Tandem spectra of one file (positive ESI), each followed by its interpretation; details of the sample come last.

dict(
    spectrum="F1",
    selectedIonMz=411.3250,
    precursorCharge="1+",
    peaks=[(301.216, 100, "C20H29O2+"), (411.326, 39, "precursor"), (69.071, 34, "C5H9+"), (271.206, 27, "C19H27O+"), (81.071, 15, "C6H9+"), (137.133, 13, "C10H17+"), (273.185, 12), (107.086, 11, "C8H11+"), (299.201, 11, "C20H27O2+"), (393.315, 11), (159.081, 11, "C11H11O+"), (302.220, 10), (109.102, 8, "C8H13+"), (287.201, 7, "C19H27O2+"), (163.148, 6, "C12H19+"), (95.086, 6, "C7H11+"), (121.102, 5, "C9H13+"), (281.191, 4, "C20H25O+"), (249.185, 3), (135.117, 3), (111.117, 3), (123.117, 3)]
)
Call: C28H43O2+; most likely C28H42O2 as [M+H]+. No structure assigned. Confidence 0.81. Retention 26.6 min.

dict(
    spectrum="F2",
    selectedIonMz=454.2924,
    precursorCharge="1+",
    peaks=[(313.274, 100, "C19H37O3+"), (62.061, 15, "C2H8NO+"), (314.277, 10), (282.279, 8, "C18H36NO+"), (312.263, 7), (155.011, 6, "C3H8O5P+"), (57.071, 6, "C4H9+"), (71.086, 4, "C5H11+"), (59.050, 4), (341.145, 3)]
)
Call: Level 3: LPE 16:0 | C21H44NO7P | [M+H]+. Retention 26.6 min.

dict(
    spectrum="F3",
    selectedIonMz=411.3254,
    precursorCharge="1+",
    peaks=[(301.216, 100, "C20H29O2+"), (411.326, 40, "precursor"), (69.071, 38, "C5H9+"), (271.205, 28, "C19H27O+"), (81.070, 18, "C6H9+"), (393.315, 14), (273.185, 13, "C18H25O2+"), (107.086, 13, "C8H11+"), (137.133, 13, "C10H17+"), (107.071, 12), (299.201, 12, "C20H27O2+"), (159.080, 11, "C11H11O+"), (109.101, 11, "C8H13+"), (302.219, 10), (59.050, 8, "C3H7O+"), (95.086, 8, "C7H11+"), (121.101, 8, "C9H13+"), (89.060, 7), (287.202, 6, "C19H27O2+"), (101.060, 6, "C5H9O2+"), (311.189, 6), (163.148, 6, "C12H19+"), (111.117, 5, "C8H15+"), (57.071, 5, "C4H9+"), (71.086, 5, "C5H11+"), (123.117, 5, "C9H15+"), (83.086, 5, "C6H11+"), (149.133, 5, "C11H17+")]
)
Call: C28H43O2+; most likely C28H42O2 as [M+H]+. No structure assigned. Confidence 0.80. Retention 26.7 min.

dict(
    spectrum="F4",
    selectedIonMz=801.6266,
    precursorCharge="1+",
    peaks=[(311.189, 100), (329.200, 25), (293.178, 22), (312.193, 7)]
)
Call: Not annotated. Retention 26.7 min.

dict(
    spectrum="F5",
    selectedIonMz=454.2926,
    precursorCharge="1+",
    peaks=[(313.274, 100, "C19H37O3+"), (62.061, 16, "C2H8NO+"), (314.277, 11), (155.010, 7, "C3H8O5P+"), (282.278, 7), (312.261, 7), (71.086, 4, "C5H11+"), (57.071, 4), (95.086, 3), (239.238, 3), (83.086, 3)]
)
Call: Level 3: LPE 16:0 | C21H44NO7P | [M+H]+. The spectrum gives chain length, not branching or attachment site. Retention 26.7 min.

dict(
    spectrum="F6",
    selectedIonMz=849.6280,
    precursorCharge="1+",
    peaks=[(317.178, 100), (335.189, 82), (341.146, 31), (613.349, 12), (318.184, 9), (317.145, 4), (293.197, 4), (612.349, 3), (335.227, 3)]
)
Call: Not annotated. Retention 26.7 min.

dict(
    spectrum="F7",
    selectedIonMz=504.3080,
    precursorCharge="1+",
    peaks=[(363.289, 100, "C23H39O3+"), (317.149, 61), (319.143, 48), (315.130, 30), (81.070, 29, "C6H9+"), (491.079, 28), (335.158, 26), (318.149, 26), (95.086, 23, "C7H11+"), (59.050, 22, "C3H7O+"), (62.061, 22, "C2H8NO+"), (337.154, 20), (93.070, 20, "C7H9+"), (67.055, 19, "C5H7+"), (364.292, 16), (403.233, 15), (107.086, 15, "C8H11+"), (121.101, 14, "C9H13+"), (109.101, 14, "C8H13+"), (351.149, 13), (83.086, 13, "C6H11+"), (271.241, 13), (135.117, 12, "C10H15+"), (253.041, 12), (336.159, 12), (235.206, 11, "C16H27O+"), (69.071, 11, "C5H9+"), (333.142, 10)]
)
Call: Lipid: LPE 20:3 (C25H46NO7P, [M+H]+). Retention 26.8 min.

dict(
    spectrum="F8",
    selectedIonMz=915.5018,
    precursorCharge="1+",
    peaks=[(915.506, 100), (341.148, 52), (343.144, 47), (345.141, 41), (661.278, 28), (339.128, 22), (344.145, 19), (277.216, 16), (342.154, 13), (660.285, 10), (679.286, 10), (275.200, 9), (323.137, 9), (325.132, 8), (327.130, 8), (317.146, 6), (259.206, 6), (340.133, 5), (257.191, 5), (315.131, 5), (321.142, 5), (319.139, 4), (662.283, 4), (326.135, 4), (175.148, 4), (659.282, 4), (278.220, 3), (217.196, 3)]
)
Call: Unknown. Retention 26.8 min.

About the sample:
Species: Bathymodiolus azoricus
Acquired on: Q Exactive
Preparation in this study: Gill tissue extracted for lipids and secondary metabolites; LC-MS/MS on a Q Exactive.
Run details: material: gill tissue
Title: Bathymodiolus comp
